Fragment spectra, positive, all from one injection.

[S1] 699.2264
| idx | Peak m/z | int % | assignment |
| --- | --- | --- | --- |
| 1 | 73.0287 | 7 | C3H5O2+ |
| 2 | 79.0544 | 8 | C6H7+ |
| 3 | 81.0700 | 7 | C6H9+ |
| 4 | 87.0262 | 7 | C4H7S+ |
| 5 | 91.0542 | 6 | C7H7+ |
| 6 | 93.0699 | 6 | C7H9+ |
| 7 | 94.0651 | 9 | C6H8N+ |
| 8 | 95.0855 | 6 | C7H11+ |
| 9 | 106.0651 | 69 | C7H8N+ |
| 10 | 114.0372 | 49 | C5H8NS+ |
| 11 | 119.0857 | 5 | C9H11+ |
| 12 | 160.0427 | 100 | C6H10NO2S+ |
| 13 | 163.0862 | 7 | C9H11N2O+ |
| 14 | 173.0709 | 8 | C10H9N2O+ |
| 15 | 201.0657 | 6 |  |
| 16 | 259.0707 | 5 |  |
| 17 | 262.2526 | 47 | C18H32N+ |
| 18 | 263.2560 | 56 |  |
| 19 | 264.2594 | 22 |  |
| 20 | 333.0904 | 13 |  |
| 21 | 517.4816 | 5 |  |
| 22 | 518.4845 | 12 |  |
Annotation: Composition C32H39N6O8S2+; not identified further. tR 13.5 min.
Structure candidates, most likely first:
Ampicillin, CC1(C)SC2C(NC(=O)C(N)c3ccccc3)C(=O)N2C1C(=O)O as [2M+H]+ 0.28
CC1(C)SC(C(NC(=O)C(N)c2ccccc2)C(=O)NC(C(=O)NC2C(=O)N3C2SC(C)(C)C3C(=O)O)c2ccccc2)NC1C(=O)O as [M+H]+ 0.24
CC1(C)SC(C2NC(=O)C(c3ccccc3)NC2=O)NC1C(=O)O as [2M+H]+ 0.03
none of these 0.45

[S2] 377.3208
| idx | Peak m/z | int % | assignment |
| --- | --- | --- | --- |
| 1 | 81.0700 | 77 | C6H9+ |
| 2 | 83.0856 | 92 | C6H11+ |
| 3 | 89.0598 | 21 |  |
| 4 | 95.0857 | 26 | C7H11+ |
| 5 | 107.0854 | 18 | C8H11+ |
| 6 | 109.1011 | 34 | C8H13+ |
| 7 | 121.1012 | 16 | C9H13+ |
| 8 | 125.1324 | 26 | C9H17+ |
| 9 | 145.1013 | 14 | C11H13+ |
| 10 | 155.0860 | 13 | C12H11+ |
| 11 | 157.1011 | 30 | C12H13+ |
| 12 | 183.1169 | 30 | C14H15+ |
| 13 | 195.1207 | 16 |  |
| 14 | 197.1327 | 16 | C15H17+ |
| 15 | 211.1479 | 16 | C16H19+ |
| 16 | 225.1642 | 16 | C17H21+ |
| 17 | 237.1640 | 15 | C18H21+ |
| 18 | 251.1793 | 55 | C19H23+ |
| 19 | 252.1870 | 34 | C19H24+• |
| 20 | 253.1953 | 35 | C19H25+ |
| 21 | 293.2263 | 34 | C22H29+ loss of C6H12 |
| 22 | 377.3200 | 100 | C28H41+ (precursor) |
Annotation: Composition C28H41+; not identified further. Class: Steroids and steroid derivatives. tR 13.5 min.
Structure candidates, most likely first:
CC(C)C(C)C=CC(C)C1CCC2C3=CC=C4C=CCCC4(C)C3=CCC21C as [M+H]+ 0.10
1alpha-hydroxyvitamin D2, C=C1C(=CC=C2CCCC3(C)C2CCC3C(C)C=CC(C)C(C)C)CC(O)CC1O as [M+H-2H2O]+ 0.03
none of these 0.87

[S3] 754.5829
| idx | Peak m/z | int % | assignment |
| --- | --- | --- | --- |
| 1 | 79.0544 | 13 | C6H7+ |
| 2 | 81.0700 | 28 | C6H9+ |
| 3 | 83.0857 | 15 | C6H11+ |
| 4 | 93.0698 | 15 | C7H9+ |
| 5 | 95.0856 | 25 | C7H11+ |
| 6 | 97.1013 | 13 | C7H13+ |
| 7 | 105.0698 | 20 | C8H9+ |
| 8 | 108.0807 | 11 | C7H10N+ |
| 9 | 109.1012 | 17 | C8H13+ |
| 10 | 119.0857 | 14 | C9H11+ |
| 11 | 121.1011 | 11 | C9H13+ |
| 12 | 133.1014 | 15 | C10H13+ |
| 13 | 147.1164 | 10 | C11H15+ |
| 14 | 259.2428 | 21 | C19H31+ |
| 15 | 276.2684 | 100 | C19H34N+ |
| 16 | 280.2630 | 44 | C18H34NO+ |
| 17 | 294.2785 | 11 | C19H36NO+ |
| 18 | 376.3218 | 13 | C24H42NO2+ |
| 19 | 510.5043 | 13 | C36H64N+ |
| 20 | 538.4991 | 40 |  |
| 21 | 556.5093 | 36 | C37H66NO2+ |
| 22 | 574.5179 | 13 | C37H68NO3+ |
Annotation: Ion C43H80NO9+, likely [M+H]+ of C43H79NO9; structure open. tR 13.5 min.

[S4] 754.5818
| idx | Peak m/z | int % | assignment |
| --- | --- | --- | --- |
| 1 | 79.0544 | 17 | C6H7+ |
| 2 | 81.0701 | 24 | C6H9+ |
| 3 | 83.0856 | 17 | C6H11+ |
| 4 | 91.0543 | 10 | C7H7+ |
| 5 | 93.0699 | 15 | C7H9+ |
| 6 | 95.0856 | 27 | C7H11+ |
| 7 | 97.1013 | 14 | C7H13+ |
| 8 | 105.0699 | 18 | C8H9+ |
| 9 | 107.0854 | 11 | C8H11+ |
| 10 | 108.0807 | 10 | C7H10N+ |
| 11 | 109.1011 | 14 | C8H13+ |
| 12 | 119.0854 | 13 | C9H11+ |
| 13 | 133.1011 | 11 | C10H13+ |
| 14 | 147.1164 | 10 | C11H15+ |
| 15 | 259.2417 | 19 | C19H31+ |
| 16 | 276.2682 | 100 | C19H34N+ |
| 17 | 280.2629 | 41 | C18H34NO+ |
| 18 | 376.3216 | 10 | C24H42NO2+ |
| 19 | 510.5027 | 14 | C36H64N+ |
| 20 | 538.4978 | 37 |  |
| 21 | 556.5092 | 33 | C37H66NO2+ |
| 22 | 574.5193 | 13 | C37H68NO3+ |
Annotation: Ion C43H80NO9+, likely [M+H]+ of C43H79NO9; structure open. tR 13.5 min.

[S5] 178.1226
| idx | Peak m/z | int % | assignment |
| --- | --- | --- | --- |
| 1 | 88.0216 | 3 |  |
| 2 | 90.9478 | 2 |  |
| 3 | 91.0542 | 37 | C7H7+ loss of C4H9NO |
| 4 | 113.9636 | 3 |  |
| 5 | 119.0492 | 73 | C8H7O+ loss of C3H9N |
| 6 | 128.9507 | 3 |  |
| 7 | 146.9610 | 3 |  |
| 8 | 150.0548 | 4 |  |
| 9 | 178.1226 | 100 | C11H16NO+ (precursor) |
Annotation: Composition C11H16NO+; not identified further. tR 13.6 min.
Structure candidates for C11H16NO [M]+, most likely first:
trimethyl(phenacyl)azanium, C[N+](C)(C)CC(=O)c1ccccc1 0.51
none of these 0.49

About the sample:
Source: Ampelomyces
Mass spectrometer: Q Exactive
Run details: extract: methanol-water (1:1); method: Scherzo column, positive ESI, Q Exactive; time: 1 month; material: fungal Filtrate
Project: Tomato Endophyte Positive Mode
Keywords: Tomato, Endophyte
MassIVE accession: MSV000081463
